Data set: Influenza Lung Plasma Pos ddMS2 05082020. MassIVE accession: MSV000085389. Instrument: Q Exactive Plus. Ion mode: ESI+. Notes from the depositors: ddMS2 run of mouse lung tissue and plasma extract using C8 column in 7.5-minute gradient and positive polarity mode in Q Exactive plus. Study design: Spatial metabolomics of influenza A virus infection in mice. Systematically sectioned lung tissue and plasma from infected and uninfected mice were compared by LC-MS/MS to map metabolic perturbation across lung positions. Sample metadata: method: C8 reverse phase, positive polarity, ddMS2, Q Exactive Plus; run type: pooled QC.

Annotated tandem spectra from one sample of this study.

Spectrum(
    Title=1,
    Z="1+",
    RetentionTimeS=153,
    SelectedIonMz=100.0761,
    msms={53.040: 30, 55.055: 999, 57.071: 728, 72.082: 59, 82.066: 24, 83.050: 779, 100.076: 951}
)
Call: The ion is C5H10NO+.
Assigned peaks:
  55.055 C4H7+ (CH3NO lost)
  57.071 C4H9+ (HNCO lost)
  72.082 C4H10N+ (CO lost)
  83.050 C5H7O+ (NH3 lost)
  100.076 C5H10NO+ (precursor)

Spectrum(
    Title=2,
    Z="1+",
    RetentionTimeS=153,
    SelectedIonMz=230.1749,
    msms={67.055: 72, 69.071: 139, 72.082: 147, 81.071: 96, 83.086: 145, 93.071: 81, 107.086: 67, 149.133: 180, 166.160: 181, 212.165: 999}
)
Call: Likely formula C12H23NO3 ([M+H]+, ion C12H24NO3+).
Assigned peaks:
  67.055 C5H7+
  69.071 C5H9+
  72.082 C4H10N+
  81.071 C6H9+
  83.086 C6H11+
  93.071 C7H9+
  107.086 C8H11+
  149.133 C11H17+ (CH7NO3 lost)
  166.160 C11H20N+ (CH2O2 + H2O lost)
  212.165 C12H22NO2+ (H2O lost)

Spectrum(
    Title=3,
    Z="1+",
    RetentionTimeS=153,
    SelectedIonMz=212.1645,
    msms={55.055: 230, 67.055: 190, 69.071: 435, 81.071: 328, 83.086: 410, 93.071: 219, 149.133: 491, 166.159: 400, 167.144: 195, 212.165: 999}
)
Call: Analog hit: Dodecanedioic acid | O=C(O)CCCCCCCCCCC(=O)O | [M+H-H2O]+ | delta -0.9840 | +HN -O. 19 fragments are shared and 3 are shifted. That gives C12H22NO2+. Treat the relationship as a lead only. Co-elutes with 2, which gives this ion as a fragment: possibly formed in the source.
Assigned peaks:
  55.055 C4H7+
  67.055 C5H7+
  69.071 C5H9+
  81.071 C6H9+
  83.086 C6H11+
  93.071 C7H9+
  149.133 C11H17+ (CH5NO2 lost)
  166.159 C11H20N+ (CH2O2 lost)
  167.144 C11H19O+ (CH3NO lost)
  212.165 C12H22NO2+ (precursor)

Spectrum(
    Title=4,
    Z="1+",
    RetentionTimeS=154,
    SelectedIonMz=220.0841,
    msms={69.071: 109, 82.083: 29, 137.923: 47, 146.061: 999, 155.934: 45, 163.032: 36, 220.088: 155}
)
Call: Unknown.

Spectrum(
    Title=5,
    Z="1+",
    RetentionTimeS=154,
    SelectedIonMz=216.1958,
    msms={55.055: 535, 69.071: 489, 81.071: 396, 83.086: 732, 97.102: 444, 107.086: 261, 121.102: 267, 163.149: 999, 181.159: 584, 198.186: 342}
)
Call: The ion is C12H26NO2+.
Assigned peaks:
  55.055 C4H7+
  69.071 C5H9+
  81.071 C6H9+
  83.086 C6H11+
  97.102 C7H13+
  107.086 C8H11+
  121.102 C9H13+ (C3H13NO2 lost)
  163.149 C12H19+ (2 H2O + NH3 lost)
  181.159 C12H21O+ (H2O + NH3 lost)
  198.186 C12H24NO+ (H2O lost)

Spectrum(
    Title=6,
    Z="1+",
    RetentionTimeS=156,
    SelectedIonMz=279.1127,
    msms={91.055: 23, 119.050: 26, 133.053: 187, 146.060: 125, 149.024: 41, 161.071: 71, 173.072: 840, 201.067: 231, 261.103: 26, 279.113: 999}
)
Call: Likely formula C17H14N2O2 ([M+H]+, ion C17H15N2O2+).
Candidates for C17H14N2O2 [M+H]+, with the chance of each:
  3-benzyl-5-(4-hydroxyphenyl)-1H-pyrazin-2-one, O=c1[nH]cc(-c2ccc(O)cc2)nc1Cc1ccccc1: 0.15
  none of these: 0.85
Assigned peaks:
  133.053 C8H7NO+•
  146.060 C9H8NO+
  161.071 C9H9N2O+
  173.072 C10H9N2O+
  201.067 C11H9N2O2+ (C6H6 lost)
  279.113 C17H15N2O2+ (precursor)

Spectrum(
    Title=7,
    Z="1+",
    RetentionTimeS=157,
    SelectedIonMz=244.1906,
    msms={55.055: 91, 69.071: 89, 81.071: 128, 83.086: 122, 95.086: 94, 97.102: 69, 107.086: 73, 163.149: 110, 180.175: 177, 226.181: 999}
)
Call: Likely formula C13H25NO3 ([M+H]+, ion C13H26NO3+).
Candidates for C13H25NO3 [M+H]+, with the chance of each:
  13-amino-13-oxotridecanoic acid, NC(=O)CCCCCCCCCCCC(=O)O (in silico): 0.21
  none of these: 0.79
Assigned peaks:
  55.055 C4H7+
  69.071 C5H9+
  81.071 C6H9+
  83.086 C6H11+
  95.086 C7H11+
  97.102 C7H13+
  107.086 C8H11+
  163.149 C12H19+ (CH7NO3 lost)
  180.175 C12H22N+ (CH2O2 + H2O lost)
  226.181 C13H24NO2+ (H2O lost)

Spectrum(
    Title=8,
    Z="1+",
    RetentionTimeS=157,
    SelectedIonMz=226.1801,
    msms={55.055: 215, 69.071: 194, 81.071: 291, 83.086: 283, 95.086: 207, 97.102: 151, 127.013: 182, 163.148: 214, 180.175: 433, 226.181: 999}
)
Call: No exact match. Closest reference: FA 13:1;O2 ([M+H-H2O]+ 227.1642), shifted by -0.9840 (+HN -O). 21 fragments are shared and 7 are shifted. Ion formula C13H24NO2+. Likely change: O replaced by NH (such as acid to amide). Treat the relationship as a lead only. Co-elutes with 7, which gives this ion as a fragment: possibly formed in the source.
Assigned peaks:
  55.055 C4H7+
  69.071 C5H9+
  81.071 C6H9+
  83.086 C6H11+
  95.086 C7H11+
  97.102 C7H13+
  163.148 C12H19+ (CH5NO2 lost)
  180.175 C12H22N+ (CH2O2 lost)
  226.181 C13H24NO2+ (precursor)

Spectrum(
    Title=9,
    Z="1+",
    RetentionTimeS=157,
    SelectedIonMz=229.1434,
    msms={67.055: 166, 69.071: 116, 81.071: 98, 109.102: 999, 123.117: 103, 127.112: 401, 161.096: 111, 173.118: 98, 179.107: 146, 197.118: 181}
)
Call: Likely formula C12H20O4 ([M+H]+, ion C12H21O4+).
Assigned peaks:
  67.055 C5H7+
  69.071 C5H9+
  81.071 C6H9+
  109.102 C8H13+
  123.117 C9H15+
  127.112 C8H15O+
  161.096 C11H13O+ (CH8O3 lost)
  173.118 C9H17O3+ (C3H4O lost)
  179.107 C11H15O2+ (CH6O2 lost)
  197.118 C11H17O3+ (CH4O lost)

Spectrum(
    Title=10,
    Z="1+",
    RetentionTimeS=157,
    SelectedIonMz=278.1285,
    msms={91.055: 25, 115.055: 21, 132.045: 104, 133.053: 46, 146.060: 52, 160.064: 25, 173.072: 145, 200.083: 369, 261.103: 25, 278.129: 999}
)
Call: Formula C17H15N3O, ion [M+H]+. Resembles Coelenteramine (Nc1ncc(-c2ccc(O)cc2)nc1Cc1ccccc1) but not peak for peak; possibly an isomer.
Assigned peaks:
  132.045 C8H6NO+
  146.060 C9H8NO+
  173.072 C10H9N2O+
  200.083 C11H10N3O+ (C6H6 lost)
  261.103 C17H13N2O+ (NH3 lost)
  278.129 C17H16N3O+ (precursor)

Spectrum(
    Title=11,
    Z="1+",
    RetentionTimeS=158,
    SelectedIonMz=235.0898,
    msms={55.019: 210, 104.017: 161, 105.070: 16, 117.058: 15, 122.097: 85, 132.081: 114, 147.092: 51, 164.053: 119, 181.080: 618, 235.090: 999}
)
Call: Likely formula C12H14N2OS ([M+H]+, ion C12H15N2OS+). Likely class: Benzene and substituted derivatives.
Candidates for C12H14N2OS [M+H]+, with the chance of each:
  2-(2,6-dimethylphenyl)imino-1,3-thiazinan-4-one, Cc1cccc(C)c1N=C1NC(=O)CCS1: 0.49
  2-(2,4-dimethylphenyl)imino-1,3-thiazinan-4-one, Cc1ccc(N=C2NC(=O)CCS2)c(C)c1: 0.13
  none of these: 0.38
Assigned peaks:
  55.019 C3H3O+
  104.017 C3H6NOS+
  122.097 C8H12N+
  132.081 C9H10N+
  147.092 C9H11N2+ (C3H4OS lost)
  164.053 C9H10NS+ (C3H5NO lost)
  181.080 C9H13N2S+ (C3H2O lost)
  235.090 C12H15N2OS+ (precursor)

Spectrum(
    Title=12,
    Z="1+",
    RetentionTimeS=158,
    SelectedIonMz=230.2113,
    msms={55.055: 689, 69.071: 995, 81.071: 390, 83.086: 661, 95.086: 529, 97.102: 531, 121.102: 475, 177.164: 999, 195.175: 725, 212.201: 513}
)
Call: Likely formula C13H27NO2 ([M+H]+, ion C13H28NO2+).
Candidates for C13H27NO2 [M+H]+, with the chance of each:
  NC(=O)CCCCCCCCCCCCO (in silico): 0.07
  13-amino-tridecanoic acid, NCCCCCCCCCCCCC(=O)O: 0.05
  12-aminotridecanoic acid, CC(N)CCCCCCCCCCC(=O)O: 0.05
  none of these: 0.83
Assigned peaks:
  55.055 C4H7+
  69.071 C5H9+
  81.071 C6H9+
  83.086 C6H11+
  95.086 C7H11+
  97.102 C7H13+
  121.102 C9H13+
  177.164 C13H21+ (2 H2O + NH3 lost)
  195.175 C13H23O+ (H2O + NH3 lost)
  212.201 C13H26NO+ (H2O lost)

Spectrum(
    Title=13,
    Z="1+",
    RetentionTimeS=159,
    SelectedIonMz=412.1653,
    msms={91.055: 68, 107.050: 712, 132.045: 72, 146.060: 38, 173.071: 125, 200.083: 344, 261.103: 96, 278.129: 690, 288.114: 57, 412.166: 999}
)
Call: [M+H]+, C25H21N3O3, O=C(Cc1ccc(O)cc1)Nc1ncc(-c2ccc(O)cc2)nc1Cc1ccccc1, Coelenteramide [level 2].
Assigned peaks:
  91.055 C7H7+ benzyl/tropylium
  107.050 C7H7O+ hydroxybenzyl
  200.083 C11H10N3O+
  261.103 C17H13N2O+
  412.166 C25H22N3O3+ (precursor)

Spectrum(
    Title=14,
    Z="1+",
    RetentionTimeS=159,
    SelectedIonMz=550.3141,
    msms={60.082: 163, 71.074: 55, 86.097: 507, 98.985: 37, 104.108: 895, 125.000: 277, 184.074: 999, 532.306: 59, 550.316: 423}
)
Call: The ion is C26H49NO9P+. Likely class: Glycerophospholipids.
Assigned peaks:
  60.082 C3H10N+
  86.097 C5H12N+
  104.108 C5H14NO+
  125.000 C2H6O4P+
  184.074 C5H15NO4P+
  532.306 C26H47NO8P+ (H2O lost)
  550.316 C26H49NO9P+ (precursor)

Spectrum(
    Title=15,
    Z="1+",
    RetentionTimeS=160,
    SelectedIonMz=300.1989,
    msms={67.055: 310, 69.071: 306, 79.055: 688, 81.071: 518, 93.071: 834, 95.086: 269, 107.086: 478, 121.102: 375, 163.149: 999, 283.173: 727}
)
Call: The ion is C16H30NO2S+.
Assigned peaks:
  67.055 C5H7+
  69.071 C5H9+
  79.055 C6H7+
  81.071 C6H9+
  93.071 C7H9+
  95.086 C7H11+
  107.086 C8H11+
  121.102 C9H13+
  163.149 C12H19+
  283.173 C16H27O2S+ (NH3 lost)

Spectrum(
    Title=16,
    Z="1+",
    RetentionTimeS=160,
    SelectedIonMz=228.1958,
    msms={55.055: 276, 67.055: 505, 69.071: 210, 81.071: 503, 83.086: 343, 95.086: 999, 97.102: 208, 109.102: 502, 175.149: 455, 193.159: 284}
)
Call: Tentative composition C13H26NO2+.
Assigned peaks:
  55.055 C4H7+
  67.055 C5H7+
  69.071 C5H9+
  81.071 C6H9+
  83.086 C6H11+
  95.086 C7H11+
  97.102 C7H13+
  109.102 C8H13+
  175.149 C13H19+ (2 H2O + NH3 lost)
  193.159 C13H21O+ (H2O + NH3 lost)

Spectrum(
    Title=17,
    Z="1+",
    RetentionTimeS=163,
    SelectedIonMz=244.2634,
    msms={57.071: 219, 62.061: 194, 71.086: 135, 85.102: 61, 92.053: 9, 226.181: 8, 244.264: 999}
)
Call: The ion is C15H34NO+.
Assigned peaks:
  57.071 C4H9+
  62.061 C2H8NO+
  71.086 C5H11+
  85.102 C6H13+
  244.264 C15H34NO+ (precursor)

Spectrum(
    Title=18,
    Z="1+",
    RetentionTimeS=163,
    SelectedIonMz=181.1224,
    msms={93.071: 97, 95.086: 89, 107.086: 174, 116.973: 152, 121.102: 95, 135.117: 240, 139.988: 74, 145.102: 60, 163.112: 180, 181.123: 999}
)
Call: C11H16O2, seen as [M+H]+. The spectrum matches Dihydroactinidiolide, CC1(C)CCCC2(C)OC(=O)C=C12 (MSI level 2).
Assigned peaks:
  93.071 C7H9+ (C4H8O2 lost)
  95.086 C7H11+ (C4H6O2 lost)
  107.086 C8H11+ (C3H6O2 lost)
  121.102 C9H13+ (C2H4O2 lost)
  135.117 C10H15+ (CH2O2 lost)
  145.102 C11H13+ (2 H2O lost)
  163.112 C11H15O+ (H2O lost)
  181.123 C11H17O2+ (precursor)

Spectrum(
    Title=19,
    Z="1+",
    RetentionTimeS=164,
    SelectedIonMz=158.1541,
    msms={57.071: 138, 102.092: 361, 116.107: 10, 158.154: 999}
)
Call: Likely formula C9H19NO ([M+H]+, ion C9H20NO+).
Assigned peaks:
  57.071 C4H9+
  102.092 C5H12NO+ (C4H8 lost)
  158.154 C9H20NO+ (precursor)

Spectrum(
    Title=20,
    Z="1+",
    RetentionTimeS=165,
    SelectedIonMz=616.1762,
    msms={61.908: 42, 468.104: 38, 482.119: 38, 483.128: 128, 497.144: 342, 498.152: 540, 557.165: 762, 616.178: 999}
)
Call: No confident match or formula.

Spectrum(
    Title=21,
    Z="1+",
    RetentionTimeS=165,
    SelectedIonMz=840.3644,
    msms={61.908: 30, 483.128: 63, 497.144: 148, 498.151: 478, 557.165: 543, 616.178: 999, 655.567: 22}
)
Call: Unassigned.

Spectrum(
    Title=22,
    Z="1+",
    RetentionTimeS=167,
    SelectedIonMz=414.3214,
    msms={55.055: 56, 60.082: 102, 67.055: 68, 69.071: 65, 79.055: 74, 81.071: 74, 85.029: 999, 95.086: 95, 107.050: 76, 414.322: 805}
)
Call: [M+H]+ of CAR 16:1;O, C23H43NO5 (rule-based lipid annotation). The places of the oxygens and of any double bond are not determined.
Assigned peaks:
  55.055 C4H7+
  60.082 C3H10N+
  67.055 C5H7+
  69.071 C5H9+
  79.055 C6H7+
  81.071 C6H9+
  85.029 C4H5O2+
  95.086 C7H11+
  107.050 C7H7O+
  414.322 C23H44NO5+ (precursor)

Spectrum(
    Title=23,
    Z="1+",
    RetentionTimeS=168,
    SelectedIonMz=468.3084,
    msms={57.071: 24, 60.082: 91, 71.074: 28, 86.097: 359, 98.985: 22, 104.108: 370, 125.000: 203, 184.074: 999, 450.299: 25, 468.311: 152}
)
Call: lysophosphatidylcholine; LPC 14:0; C22H46NO7P; [M+H]+.
Assigned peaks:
  60.082 C3H10N+
  86.097 C5H12N+
  104.108 C5H14NO+
  125.000 C2H6O4P+
  184.074 C5H15NO4P+
  468.311 C22H47NO7P+ (precursor)

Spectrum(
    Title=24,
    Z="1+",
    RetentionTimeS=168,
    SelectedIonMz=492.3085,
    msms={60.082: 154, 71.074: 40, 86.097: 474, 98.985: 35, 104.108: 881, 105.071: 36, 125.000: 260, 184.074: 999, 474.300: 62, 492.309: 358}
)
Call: lysophosphatidylcholine; LPC 16:2; C24H46NO7P; [M+H]+.
Assigned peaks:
  60.082 C3H10N+
  86.097 C5H12N+
  104.108 C5H14NO+
  125.000 C2H6O4P+
  184.074 C5H15NO4P+
  474.300 C24H45NO6P+ (H2O lost)
  492.309 C24H47NO7P+ (precursor)

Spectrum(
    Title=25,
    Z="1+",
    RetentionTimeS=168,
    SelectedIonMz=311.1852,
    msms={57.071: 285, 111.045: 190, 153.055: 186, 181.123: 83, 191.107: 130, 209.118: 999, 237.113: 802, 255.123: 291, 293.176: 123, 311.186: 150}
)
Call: The ion is C17H27O5+.
Assigned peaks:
  57.071 C4H9+
  111.045 C6H7O2+
  153.055 C8H9O3+
  181.123 C11H17O2+
  191.107 C12H15O2+
  209.118 C12H17O3+
  237.113 C13H17O4+ (C4H10O lost)
  255.123 C13H19O5+ (C4H8 lost)
  293.176 C17H25O4+ (H2O lost)
  311.186 C17H27O5+ (precursor)

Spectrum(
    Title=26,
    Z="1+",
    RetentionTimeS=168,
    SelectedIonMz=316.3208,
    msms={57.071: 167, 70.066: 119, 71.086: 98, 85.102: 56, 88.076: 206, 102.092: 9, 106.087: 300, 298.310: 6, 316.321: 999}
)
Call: The ion is C19H42NO2+.
Assigned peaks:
  57.071 C4H9+
  71.086 C5H11+
  85.102 C6H13+
  316.321 C19H42NO2+ (precursor)

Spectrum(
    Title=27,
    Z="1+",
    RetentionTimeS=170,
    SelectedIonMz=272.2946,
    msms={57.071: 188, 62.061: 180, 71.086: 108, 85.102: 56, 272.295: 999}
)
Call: Likely formula C17H37NO ([M+H]+, ion C17H38NO+).
Candidates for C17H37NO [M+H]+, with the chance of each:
  CCCCCCCCCCCCCC(C)NCCO (in silico): 0.12
  2-pentadecoxyethanamine, CCCCCCCCCCCCCCCOCCN: 0.10
  none of these: 0.78
Assigned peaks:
  57.071 C4H9+
  62.061 C2H8NO+
  71.086 C5H11+
  85.102 C6H13+
  272.295 C17H38NO+ (precursor)

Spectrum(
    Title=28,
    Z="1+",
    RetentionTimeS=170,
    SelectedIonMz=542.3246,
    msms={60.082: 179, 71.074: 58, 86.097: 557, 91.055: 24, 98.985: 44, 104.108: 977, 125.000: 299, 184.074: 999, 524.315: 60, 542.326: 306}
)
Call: Fragments are those of a lysophosphatidylcholine. Mass fits LPC 20:5, C28H48NO7P, as [M+H]+.
Assigned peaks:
  60.082 C3H10N+
  86.097 C5H12N+
  98.985 H4O4P+
  104.108 C5H14NO+
  125.000 C2H6O4P+
  184.074 C5H15NO4P+
  524.315 C28H47NO6P+ (H2O lost)
  542.326 C28H49NO7P+ (precursor)

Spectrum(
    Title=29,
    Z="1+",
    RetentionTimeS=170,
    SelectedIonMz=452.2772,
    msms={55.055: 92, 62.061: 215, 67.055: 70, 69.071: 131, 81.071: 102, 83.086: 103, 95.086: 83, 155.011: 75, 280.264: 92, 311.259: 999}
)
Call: Lipid: LPE 16:1 (C21H42NO7P, [M+H]+). The chain is known only by its carbons and double bonds.
Assigned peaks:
  55.055 C4H7+
  62.061 C2H8NO+
  67.055 C5H7+
  69.071 C5H9+
  81.071 C6H9+
  83.086 C6H11+
  95.086 C7H11+
  155.011 C3H8O5P+
  311.259 C19H35O3+

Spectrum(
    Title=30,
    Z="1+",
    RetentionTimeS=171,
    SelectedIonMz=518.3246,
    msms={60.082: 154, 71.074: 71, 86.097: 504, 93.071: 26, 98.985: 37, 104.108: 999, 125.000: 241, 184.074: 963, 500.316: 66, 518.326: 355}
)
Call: LPC 18:3, C26H48NO7P, [M+H]+; lysophosphatidylcholine by its class-specific fragments.
Assigned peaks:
  60.082 C3H10N+
  86.097 C5H12N+
  104.108 C5H14NO+
  125.000 C2H6O4P+
  184.074 C5H15NO4P+
  500.316 C26H47NO6P+ (H2O lost)
  518.326 C26H49NO7P+ (precursor)

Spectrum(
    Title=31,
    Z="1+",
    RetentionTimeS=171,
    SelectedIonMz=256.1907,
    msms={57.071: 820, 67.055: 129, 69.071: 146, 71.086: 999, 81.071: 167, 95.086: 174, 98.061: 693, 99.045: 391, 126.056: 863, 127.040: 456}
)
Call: The ion is C14H26NO3+.
Assigned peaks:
  57.071 C4H9+
  67.055 C5H7+
  69.071 C5H9+
  71.086 C5H11+
  81.071 C6H9+
  95.086 C7H11+
  98.061 C5H8NO+
  99.045 C5H7O2+
  126.056 C6H8NO2+
  127.040 C6H7O3+

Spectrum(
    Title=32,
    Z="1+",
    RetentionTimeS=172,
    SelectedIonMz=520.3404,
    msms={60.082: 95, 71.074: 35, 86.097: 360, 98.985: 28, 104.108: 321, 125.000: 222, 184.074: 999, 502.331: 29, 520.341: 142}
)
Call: [M+H]+ of LPC 18:2, C26H50NO7P (rule-based lipid annotation).
Assigned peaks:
  60.082 C3H10N+
  86.097 C5H12N+
  104.108 C5H14NO+
  125.000 C2H6O4P+
  184.074 C5H15NO4P+
  520.341 C26H51NO7P+ (precursor)

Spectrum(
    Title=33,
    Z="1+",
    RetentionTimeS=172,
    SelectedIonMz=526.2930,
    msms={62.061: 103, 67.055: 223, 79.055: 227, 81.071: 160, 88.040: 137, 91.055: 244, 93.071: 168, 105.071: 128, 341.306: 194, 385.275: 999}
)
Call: Fragments are those of a lysophosphatidylethanolamine. Mass fits LPE 22:6, C27H44NO7P, as [M+H]+.
Assigned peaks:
  62.061 C2H8NO+
  67.055 C5H7+
  79.055 C6H7+
  81.071 C6H9+
  88.040 C3H6NO2+
  91.055 C7H7+
  93.071 C7H9+
  105.071 C8H9+
  341.306 C21H41O3+

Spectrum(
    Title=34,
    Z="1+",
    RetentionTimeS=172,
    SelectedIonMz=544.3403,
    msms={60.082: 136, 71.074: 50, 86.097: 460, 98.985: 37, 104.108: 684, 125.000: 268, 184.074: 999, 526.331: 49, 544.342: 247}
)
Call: LPC 20:4, C28H50NO7P, [M+H]+; lysophosphatidylcholine by its class-specific fragments.
Assigned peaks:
  60.082 C3H10N+
  86.097 C5H12N+
  104.108 C5H14NO+
  125.000 C2H6O4P+
  184.074 C5H15NO4P+
  526.331 C28H49NO6P+ (H2O lost)
  544.342 C28H51NO7P+ (precursor)

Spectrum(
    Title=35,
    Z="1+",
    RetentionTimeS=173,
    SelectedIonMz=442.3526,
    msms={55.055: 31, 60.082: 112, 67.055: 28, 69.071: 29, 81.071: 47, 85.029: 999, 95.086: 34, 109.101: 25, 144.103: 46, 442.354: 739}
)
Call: acylcarnitine; CAR 18:1;O; C25H47NO5; [M+H]+.
Assigned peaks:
  60.082 C3H10N+
  81.071 C6H9+
  85.029 C4H5O2+
  144.103 C7H14NO2+
  442.354 C25H48NO5+ (precursor)

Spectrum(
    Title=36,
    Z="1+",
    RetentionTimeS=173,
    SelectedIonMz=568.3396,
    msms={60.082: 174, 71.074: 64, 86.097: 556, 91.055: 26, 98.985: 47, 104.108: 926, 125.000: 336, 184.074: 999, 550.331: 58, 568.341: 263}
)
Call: Lipid: LPC 22:6 (C30H50NO7P, [M+H]+). Double-bond position and branching are not determined.
Assigned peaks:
  60.082 C3H10N+
  86.097 C5H12N+
  98.985 H4O4P+
  104.108 C5H14NO+
  125.000 C2H6O4P+
  184.074 C5H15NO4P+
  550.331 C30H49NO6P+ (H2O lost)
  568.341 C30H51NO7P+ (precursor)

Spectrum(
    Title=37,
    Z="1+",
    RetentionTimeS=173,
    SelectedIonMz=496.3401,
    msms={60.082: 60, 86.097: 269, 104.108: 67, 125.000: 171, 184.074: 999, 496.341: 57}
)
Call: LPC 16:0, C24H50NO7P, [M+H]+; lysophosphatidylcholine by its class-specific fragments. The spectrum gives chain length, not branching or attachment site.
Assigned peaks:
  60.082 C3H10N+
  86.097 C5H12N+
  104.108 C5H14NO+
  125.000 C2H6O4P+
  184.074 C5H15NO4P+
  496.341 C24H51NO7P+ (precursor)

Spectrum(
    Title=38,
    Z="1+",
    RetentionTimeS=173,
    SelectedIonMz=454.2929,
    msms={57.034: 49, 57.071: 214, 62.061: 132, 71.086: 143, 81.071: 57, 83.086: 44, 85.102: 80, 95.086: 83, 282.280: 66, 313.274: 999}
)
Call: LPE 16:0, C21H44NO7P, [M+H]+; lysophosphatidylethanolamine by its class-specific fragments. The spectrum gives chain length, not branching or attachment site.
Assigned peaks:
  57.034 C3H5O+
  57.071 C4H9+
  62.061 C2H8NO+
  71.086 C5H11+
  81.071 C6H9+
  83.086 C6H11+
  85.102 C6H13+
  95.086 C7H11+
  282.280 C18H36NO+
